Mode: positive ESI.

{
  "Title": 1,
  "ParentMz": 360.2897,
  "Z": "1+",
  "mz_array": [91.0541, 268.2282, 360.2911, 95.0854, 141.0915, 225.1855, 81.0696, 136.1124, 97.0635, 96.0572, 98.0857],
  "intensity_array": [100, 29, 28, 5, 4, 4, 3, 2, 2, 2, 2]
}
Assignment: Ion formula C23H38NO2+; adduct and structure open. Likely class: Benzene and substituted derivatives. Observed at 7.2 min.
Peak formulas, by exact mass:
  360.2911 precursor
  141.0915 C8H13O2+
  95.0854 C7H11+
  91.0541 C7H7+

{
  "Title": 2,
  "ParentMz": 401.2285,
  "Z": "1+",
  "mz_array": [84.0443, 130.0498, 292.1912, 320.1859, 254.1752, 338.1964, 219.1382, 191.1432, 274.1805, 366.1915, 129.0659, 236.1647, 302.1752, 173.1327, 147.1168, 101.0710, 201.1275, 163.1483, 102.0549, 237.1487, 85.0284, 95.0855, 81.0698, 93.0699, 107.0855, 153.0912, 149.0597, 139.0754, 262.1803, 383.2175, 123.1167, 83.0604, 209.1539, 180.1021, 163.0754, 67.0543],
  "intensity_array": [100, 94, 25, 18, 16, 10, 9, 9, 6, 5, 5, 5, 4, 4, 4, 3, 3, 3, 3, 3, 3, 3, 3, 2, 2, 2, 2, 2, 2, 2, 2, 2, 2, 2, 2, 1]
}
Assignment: Ion C19H33N2O7+, likely [M+H]+ of C19H32N2O7; structure open. Likely class: Carboxylic acids and derivatives. Observed at 7.2 min.
Peak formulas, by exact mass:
  366.1915 C19H28NO6+ (H2O + NH3 lost)
  338.1964 C18H28NO5+ (CH5NO2 lost)
  320.1859 C18H26NO4+ (CH7NO3 lost)
  302.1752 C18H24NO3+ (CH9NO4 lost)
  292.1912 C17H26NO3+ (C2H7NO4 lost)
  274.1805 C17H24NO2+ (C2H9NO5 lost)
  254.1752 C14H24NO3+ (C5H9NO4 lost)
  236.1647 C14H22NO2+ (C5H11NO5 lost)
  219.1382 C14H19O2+ (C5H14N2O5 lost)
  191.1432 C13H19O+
  130.0498 C5H8NO3+
  129.0659 C5H9N2O2+
  84.0443 C4H6NO+

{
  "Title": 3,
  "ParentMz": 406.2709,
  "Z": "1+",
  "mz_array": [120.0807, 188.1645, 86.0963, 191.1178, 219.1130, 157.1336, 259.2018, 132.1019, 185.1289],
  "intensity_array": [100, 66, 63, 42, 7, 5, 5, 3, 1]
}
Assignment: Ion C22H36N3O4+, likely [M+H]+ of C22H35N3O4; structure open. Likely class: Polypeptides. Observed at 7.3 min.
Peak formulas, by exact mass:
  259.2018 C13H27N2O3+ (C9H9NO lost)
  219.1130 C12H15N2O2+ (C10H21NO2 lost)
  191.1178 C11H15N2O+
  188.1645 C10H22NO2+
  157.1336 C8H17N2O+
  120.0807 C8H10N+
  86.0963 C5H12N+
Possible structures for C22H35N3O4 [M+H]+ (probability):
  CCCCOC(=O)C(CC(C)C)NC(=O)C(C)NC(=O)C(N)Cc1ccccc1 (in silico) 14%
  not listed 86%

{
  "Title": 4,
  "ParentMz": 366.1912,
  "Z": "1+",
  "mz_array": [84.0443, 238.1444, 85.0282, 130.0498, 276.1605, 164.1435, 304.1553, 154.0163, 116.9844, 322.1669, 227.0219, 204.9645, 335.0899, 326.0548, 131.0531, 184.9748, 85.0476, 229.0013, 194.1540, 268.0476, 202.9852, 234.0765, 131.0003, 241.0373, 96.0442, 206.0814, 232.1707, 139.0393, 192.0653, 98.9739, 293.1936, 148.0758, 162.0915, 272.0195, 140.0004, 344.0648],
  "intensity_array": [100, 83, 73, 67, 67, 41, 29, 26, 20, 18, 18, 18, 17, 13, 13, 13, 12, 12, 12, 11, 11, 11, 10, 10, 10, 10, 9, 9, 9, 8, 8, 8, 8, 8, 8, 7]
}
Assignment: Ion formula C19H28NO6+; adduct and structure open. Observed at 7.2 min.
Peak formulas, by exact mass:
  304.1553 C17H22NO4+ (C2H6O2 lost)
  238.1444 C13H20NO3+ (C6H8O3 lost)
  234.0765 C12H12NO4+ (C7H16O2 lost)
  206.0814 C11H12NO3+ (C8H16O3 lost)
  194.1540 C12H20NO+ (C7H8O5 lost)
  192.0653 C10H10NO3+ (C9H18O3 lost)
  164.1435 C11H18N+
  162.0915 C10H12NO+
  148.0758 C9H10NO+
  139.0393 C7H7O3+
  130.0498 C5H8NO3+
  96.0442 C5H6NO+
  85.0282 C4H5O2+
  84.0443 C4H6NO+

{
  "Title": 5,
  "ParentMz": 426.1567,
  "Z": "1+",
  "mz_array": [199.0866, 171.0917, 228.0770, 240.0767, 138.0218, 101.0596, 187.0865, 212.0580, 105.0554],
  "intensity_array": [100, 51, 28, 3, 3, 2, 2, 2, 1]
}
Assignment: Ion formula C24H20N5O3+; adduct and structure open. Likely class: Diazanaphthalenes. Observed at 7.1 min.
Peak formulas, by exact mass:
  228.0770 C12H10N3O2+ (C12H10N2O lost)
  199.0866 C12H11N2O+
  171.0917 C11H11N2+

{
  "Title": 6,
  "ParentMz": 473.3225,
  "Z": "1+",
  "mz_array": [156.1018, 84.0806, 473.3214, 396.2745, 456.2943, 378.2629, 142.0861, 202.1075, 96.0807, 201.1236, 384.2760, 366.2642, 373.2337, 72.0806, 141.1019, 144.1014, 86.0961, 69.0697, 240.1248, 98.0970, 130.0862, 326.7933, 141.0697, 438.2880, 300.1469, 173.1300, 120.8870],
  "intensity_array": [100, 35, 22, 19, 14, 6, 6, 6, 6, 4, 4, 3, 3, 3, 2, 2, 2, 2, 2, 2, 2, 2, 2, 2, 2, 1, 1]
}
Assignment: Tentative composition C24H45N2O7+. Observed at 7.2 min.
Peak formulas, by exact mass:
  473.3214 precursor
  456.2943 C24H42NO7+ (NH3 lost)
  396.2745 C22H38NO5+ (C2H7NO2 lost)
  378.2629 C22H36NO4+ (C2H9NO3 lost)
  202.1075 C9H16NO4+
  156.1018 C8H14NO2+
  142.0861 C7H12NO2+
  96.0807 C6H10N+
  84.0806 C5H10N+

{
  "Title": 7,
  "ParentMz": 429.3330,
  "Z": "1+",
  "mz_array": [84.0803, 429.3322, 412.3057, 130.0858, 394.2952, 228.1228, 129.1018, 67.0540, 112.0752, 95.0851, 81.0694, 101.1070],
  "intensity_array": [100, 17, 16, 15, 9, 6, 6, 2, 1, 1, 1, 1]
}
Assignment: Ion C23H45N2O5+, likely [M+H]+ of C23H44N2O5; structure open. Observed at 7.2 min.
Peak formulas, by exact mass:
  429.3322 precursor
  412.3057 C23H42NO5+ (NH3 lost)
  394.2952 C23H40NO4+ (H2O + NH3 lost)
  228.1228 C11H18NO4+
  130.0858 C6H12NO2+
  129.1018 C6H13N2O+
  84.0803 C5H10N+

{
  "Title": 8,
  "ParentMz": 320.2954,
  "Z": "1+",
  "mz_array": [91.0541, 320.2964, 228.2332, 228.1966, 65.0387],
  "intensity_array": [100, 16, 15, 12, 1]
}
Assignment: Ion formula C21H38NO+; adduct and structure open. Likely class: Benzene and substituted derivatives. Observed at 7.1 min.
Peak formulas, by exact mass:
  320.2964 precursor
  91.0541 C7H7+

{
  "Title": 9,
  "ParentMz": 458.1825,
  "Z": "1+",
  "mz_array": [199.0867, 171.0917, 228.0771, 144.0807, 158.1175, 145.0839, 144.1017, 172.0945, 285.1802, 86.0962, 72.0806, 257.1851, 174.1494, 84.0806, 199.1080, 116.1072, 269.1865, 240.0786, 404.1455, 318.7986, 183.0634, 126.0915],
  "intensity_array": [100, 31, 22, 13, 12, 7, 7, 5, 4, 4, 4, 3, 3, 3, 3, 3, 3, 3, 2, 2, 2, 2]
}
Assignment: Ion C25H24N5O4+, likely [M+H]+ of C25H23N5O4; structure open. Likely class: Diazanaphthalenes. Observed at 7.3 min.
Peak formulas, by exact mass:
  228.0771 C12H10N3O2+
  199.0867 C12H11N2O+
  171.0917 C11H11N2+
  144.1017 C7H14NO2+
  144.0807 C10H10N+
  86.0962 C5H12N+
Possible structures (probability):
  Fumiquinazoline E, COC1(C)N=C(O)C(CC2(O)c3ccccc3N3C(=O)C(C)NC32)n2c1nc1ccccc1c2=O as [M+H-H2O]+ 9%
  COC1(C)N=C(O)C(Cc2c3n(c4ccccc24)C(=O)C(C)N3)n2c1nc1ccccc1c2=O as [M+H]+ (in silico) 5%
  not listed 86%

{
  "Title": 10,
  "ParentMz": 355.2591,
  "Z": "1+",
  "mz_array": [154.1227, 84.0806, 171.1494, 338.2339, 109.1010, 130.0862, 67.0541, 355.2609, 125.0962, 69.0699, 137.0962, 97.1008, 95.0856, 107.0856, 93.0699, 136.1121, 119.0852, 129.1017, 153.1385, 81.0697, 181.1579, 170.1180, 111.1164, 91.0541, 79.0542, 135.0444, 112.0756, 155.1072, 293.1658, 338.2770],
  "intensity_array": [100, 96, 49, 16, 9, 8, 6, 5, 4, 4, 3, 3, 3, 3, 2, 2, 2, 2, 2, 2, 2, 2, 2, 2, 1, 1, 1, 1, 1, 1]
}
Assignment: Ion C19H35N2O4+, likely [M+H]+ of C19H34N2O4; structure open. Observed at 7.2 min.
Peak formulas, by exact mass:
  355.2609 precursor
  171.1494 C9H19N2O+ (C10H16O3 lost)
  154.1227 C9H16NO+
  130.0862 C6H12NO2+
  109.1010 C8H13+
  84.0806 C5H10N+
  67.0541 C5H7+

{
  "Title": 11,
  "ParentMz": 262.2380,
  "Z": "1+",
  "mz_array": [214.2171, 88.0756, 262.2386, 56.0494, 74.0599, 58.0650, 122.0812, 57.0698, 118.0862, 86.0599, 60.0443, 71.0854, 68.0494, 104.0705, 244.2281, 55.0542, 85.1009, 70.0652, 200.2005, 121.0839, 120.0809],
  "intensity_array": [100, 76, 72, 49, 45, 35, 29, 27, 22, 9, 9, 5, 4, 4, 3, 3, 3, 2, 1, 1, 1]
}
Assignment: Ion formula C14H32NO3+; adduct and structure open. Observed at 7.1 min.
Peak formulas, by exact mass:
  262.2386 precursor
  214.2171 C13H28NO+ (CH4O2 lost)
  122.0812 C4H12NO3+ (C10H20 lost)
  118.0862 C5H12NO2+ (C9H20O lost)
  88.0756 C4H10NO+ (C10H22O2 lost)
  86.0599 C4H8NO+ (C10H24O2 lost)
  74.0599 C3H8NO+ (C11H24O2 lost)
  71.0854 C5H11+ (C9H21NO3 lost)
  60.0443 C2H6NO+
  58.0650 C3H8N+
  57.0698 C4H9+
  56.0494 C3H6N+

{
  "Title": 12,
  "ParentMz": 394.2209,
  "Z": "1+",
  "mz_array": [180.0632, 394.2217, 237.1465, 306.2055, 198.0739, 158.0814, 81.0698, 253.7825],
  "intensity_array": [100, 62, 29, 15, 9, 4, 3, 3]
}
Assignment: Ion C19H33NNaO6+, likely [M+Na]+ of C19H33NO6; structure open. Likely class: Carboxylic acids and derivatives. Observed at 7.3 min.
Peak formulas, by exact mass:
  394.2217 precursor
  306.2055 C18H28NO3+ (CH5NaO3 lost)
  237.1465 C12H22NaO3+ (C7H11NO3 lost)
  198.0739 C7H13NNaO4+ (C12H20O2 lost)
  180.0632 C7H11NNaO3+
  158.0814 C7H12NO3+

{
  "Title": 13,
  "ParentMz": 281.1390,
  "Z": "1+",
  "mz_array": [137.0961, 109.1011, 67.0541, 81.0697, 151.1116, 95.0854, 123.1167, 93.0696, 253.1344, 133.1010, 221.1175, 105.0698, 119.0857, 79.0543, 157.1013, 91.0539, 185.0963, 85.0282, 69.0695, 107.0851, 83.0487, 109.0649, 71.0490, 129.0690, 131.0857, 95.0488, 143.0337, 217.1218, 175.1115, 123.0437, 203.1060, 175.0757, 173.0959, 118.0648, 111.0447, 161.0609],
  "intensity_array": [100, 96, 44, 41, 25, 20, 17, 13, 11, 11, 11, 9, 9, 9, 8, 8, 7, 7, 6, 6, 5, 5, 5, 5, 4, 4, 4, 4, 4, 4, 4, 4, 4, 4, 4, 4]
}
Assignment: Ion formula C15H21O5+; adduct and structure open. Observed at 7.3 min.
Peak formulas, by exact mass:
  221.1175 C13H17O3+ (C2H4O2 lost)
  217.1218 C14H17O2+ (CH2O2 + H2O lost)
  185.0963 C13H13O+ (C2H8O4 lost)
  175.1115 C12H15O+ (C3H6O4 lost)
  157.1013 C12H13+ (C3H8O5 lost)
  151.1116 C10H15O+ (C5H6O4 lost)
  143.0337 C6H7O4+ (C9H14O lost)
  137.0961 C9H13O+ (C6H8O4 lost)
  133.1010 C10H13+ (C5H8O5 lost)
  131.0857 C10H11+ (C5H10O5 lost)
  129.0690 C10H9+ (C5H12O5 lost)
  123.1167 C9H15+ (C6H6O5 lost)
  119.0857 C9H11+ (C6H10O5 lost)
  109.1011 C8H13+ (C7H8O5 lost)
  109.0649 C7H9O+ (C8H12O4 lost)
  107.0851 C8H11+ (C7H10O5 lost)
  105.0698 C8H9+ (C7H12O5 lost)
  95.0854 C7H11+ (C8H10O5 lost)
  95.0488 C6H7O+ (C9H14O4 lost)
  93.0696 C7H9+ (C8H12O5 lost)
  91.0539 C7H7+ (C8H14O5 lost)
  85.0282 C4H5O2+ (C11H16O3 lost)
  83.0487 C5H7O+ (C10H14O4 lost)
  81.0697 C6H9+
  79.0543 C6H7+
  71.0490 C4H7O+
  69.0695 C5H9+
  67.0541 C5H7+

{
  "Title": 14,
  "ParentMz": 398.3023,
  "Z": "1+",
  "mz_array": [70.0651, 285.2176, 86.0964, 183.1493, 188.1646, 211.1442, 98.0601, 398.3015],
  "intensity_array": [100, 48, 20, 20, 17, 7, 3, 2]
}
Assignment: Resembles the [M+H]+ spectrum of diprotin A (CCC(C)C(N)C(=O)N1CCCC1C(=O)NC(C(=O)O)C(C)CC, m/z 342.2387); the precursor differs by +C4H8. That gives C21H39N3O4 ([M+H]+). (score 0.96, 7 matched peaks). Observed at 7.1 min.
Peak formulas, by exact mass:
  398.3015 precursor
  285.2176 C15H29N2O3+ (C6H11NO lost)
  211.1442 C11H19N2O2+ (C10H21NO2 lost)
  188.1646 C10H22NO2+
  183.1493 C10H19N2O+
  98.0601 C5H8NO+
  86.0964 C5H12N+
  70.0651 C4H8N+

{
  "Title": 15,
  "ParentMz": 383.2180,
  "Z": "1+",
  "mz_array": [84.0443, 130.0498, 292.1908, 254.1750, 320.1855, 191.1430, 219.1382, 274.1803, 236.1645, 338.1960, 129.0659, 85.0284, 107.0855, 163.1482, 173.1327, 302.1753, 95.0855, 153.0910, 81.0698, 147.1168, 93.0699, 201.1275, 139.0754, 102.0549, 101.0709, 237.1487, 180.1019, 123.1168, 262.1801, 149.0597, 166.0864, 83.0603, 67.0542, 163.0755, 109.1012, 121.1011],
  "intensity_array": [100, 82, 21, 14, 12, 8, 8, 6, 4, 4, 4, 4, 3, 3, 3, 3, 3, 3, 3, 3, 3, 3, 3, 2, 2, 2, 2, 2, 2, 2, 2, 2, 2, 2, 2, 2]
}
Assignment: Tentative composition C19H31N2O6+. Likely class: Carboxylic acids and derivatives. Observed at 7.2 min.
Peak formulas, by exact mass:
  320.1855 C18H26NO4+ (CH5NO2 lost)
  292.1908 C17H26NO3+ (C2H5NO3 lost)
  274.1803 C17H24NO2+ (C2H7NO4 lost)
  254.1750 C14H24NO3+ (C5H7NO3 lost)
  236.1645 C14H22NO2+ (C5H9NO4 lost)
  219.1382 C14H19O2+ (C5H12N2O4 lost)
  191.1430 C13H19O+ (C6H12N2O5 lost)
  130.0498 C5H8NO3+
  84.0443 C4H6NO+

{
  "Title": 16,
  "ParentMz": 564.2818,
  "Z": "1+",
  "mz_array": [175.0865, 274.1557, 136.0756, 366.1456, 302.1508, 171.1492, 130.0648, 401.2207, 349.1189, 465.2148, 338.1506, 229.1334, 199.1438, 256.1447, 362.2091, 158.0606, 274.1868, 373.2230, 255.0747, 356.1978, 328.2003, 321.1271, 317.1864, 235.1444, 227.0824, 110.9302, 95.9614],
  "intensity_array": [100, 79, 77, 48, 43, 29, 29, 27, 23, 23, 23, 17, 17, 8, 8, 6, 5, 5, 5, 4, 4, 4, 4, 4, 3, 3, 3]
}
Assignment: Ion C30H38N5O6+, likely [M+H]+ of C30H37N5O6; structure open. Observed at 7.3 min.
Peak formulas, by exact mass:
  373.2230 C20H29N4O3+ (C10H9NO3 lost)
  366.1456 C20H20N3O4+ (C10H18N2O2 lost)
  349.1189 C20H17N2O4+
  338.1506 C19H20N3O3+
  317.1864 C18H25N2O3+
  274.1868 C11H24N5O3+
  274.1557 C15H20N3O2+
  256.1447 C15H18N3O+
  235.1444 C13H19N2O2+
  229.1334 C14H17N2O+
  199.1438 C10H19N2O2+
  175.0865 C10H11N2O+
  171.1492 C9H19N2O+
  158.0606 C10H8NO+
  136.0756 C8H10NO+
  130.0648 C9H8N+

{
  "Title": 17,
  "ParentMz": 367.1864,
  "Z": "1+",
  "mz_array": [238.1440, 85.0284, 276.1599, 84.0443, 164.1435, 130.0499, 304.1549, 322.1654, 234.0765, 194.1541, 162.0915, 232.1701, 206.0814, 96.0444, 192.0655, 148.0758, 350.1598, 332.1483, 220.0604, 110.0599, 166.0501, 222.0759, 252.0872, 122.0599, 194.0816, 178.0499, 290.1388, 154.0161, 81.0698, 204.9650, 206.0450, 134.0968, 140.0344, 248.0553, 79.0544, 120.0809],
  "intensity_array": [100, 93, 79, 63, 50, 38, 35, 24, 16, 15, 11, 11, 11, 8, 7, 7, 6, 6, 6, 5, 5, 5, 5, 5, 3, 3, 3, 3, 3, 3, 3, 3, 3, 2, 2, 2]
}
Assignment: Ion formula C18H27N2O6+; adduct and structure open. Likely class: Carboxylic acids and derivatives. Observed at 7.2 min.
Peak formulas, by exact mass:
  350.1598 C18H24NO6+ (NH3 lost)
  332.1483 C18H22NO5+ (H2O + NH3 lost)
  322.1654 C17H24NO5+ (CH3NO lost)
  304.1549 C17H22NO4+ (CH5NO2 lost)
  276.1599 C16H22NO3+ (C2H5NO3 lost)
  252.0872 C12H14NO5+ (C6H13NO lost)
  238.1440 C13H20NO3+ (C5H7NO3 lost)
  234.0765 C12H12NO4+ (C6H15NO2 lost)
  232.1701 C15H22NO+ (C3H5NO5 lost)
  222.0759 C11H12NO4+ (C7H15NO2 lost)
  220.0604 C11H10NO4+ (C7H17NO2 lost)
  206.0814 C11H12NO3+ (C7H15NO3 lost)
  194.1541 C12H20NO+ (C6H7NO5 lost)
  192.0655 C10H10NO3+ (C8H17NO3 lost)
  166.0501 C8H8NO3+
  164.1435 C11H18N+
  162.0915 C10H12NO+
  148.0758 C9H10NO+
  130.0499 C5H8NO3+
  122.0599 C7H8NO+
  110.0599 C6H8NO+
  96.0444 C5H6NO+
  85.0284 C4H5O2+
  84.0443 C4H6NO+

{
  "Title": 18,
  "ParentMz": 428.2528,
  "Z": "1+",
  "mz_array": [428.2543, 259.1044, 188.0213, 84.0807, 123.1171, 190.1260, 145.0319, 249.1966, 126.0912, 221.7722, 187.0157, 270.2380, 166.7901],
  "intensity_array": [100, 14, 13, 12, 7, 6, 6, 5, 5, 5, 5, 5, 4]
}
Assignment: Ion C22H35N3NaO4+, likely [M+Na]+ of C22H35N3O4; structure open. Likely class: Polypeptides. This ion alone may not settle the call. Observed at 7.3 min.
Peak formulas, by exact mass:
  428.2543 precursor
  259.1044 C12H16N2NaO3+ (C10H19NO lost)
  249.1966 C15H25N2O+ (C7H10NNaO3 lost)
  126.0912 C7H12NO+
  123.1171 C9H15+
  84.0807 C5H10N+

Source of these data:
Sample origin: Streptomyces coelicolor
Instrument: Orbitrap ID-X
Preparation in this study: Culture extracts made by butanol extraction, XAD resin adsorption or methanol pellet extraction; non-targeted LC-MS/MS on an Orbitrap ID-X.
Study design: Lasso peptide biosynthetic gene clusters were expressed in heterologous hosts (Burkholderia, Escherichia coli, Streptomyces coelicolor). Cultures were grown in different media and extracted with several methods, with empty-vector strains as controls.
Sample: extract: butanol; method: Orbitrap ID-X LC-MS/MS
Data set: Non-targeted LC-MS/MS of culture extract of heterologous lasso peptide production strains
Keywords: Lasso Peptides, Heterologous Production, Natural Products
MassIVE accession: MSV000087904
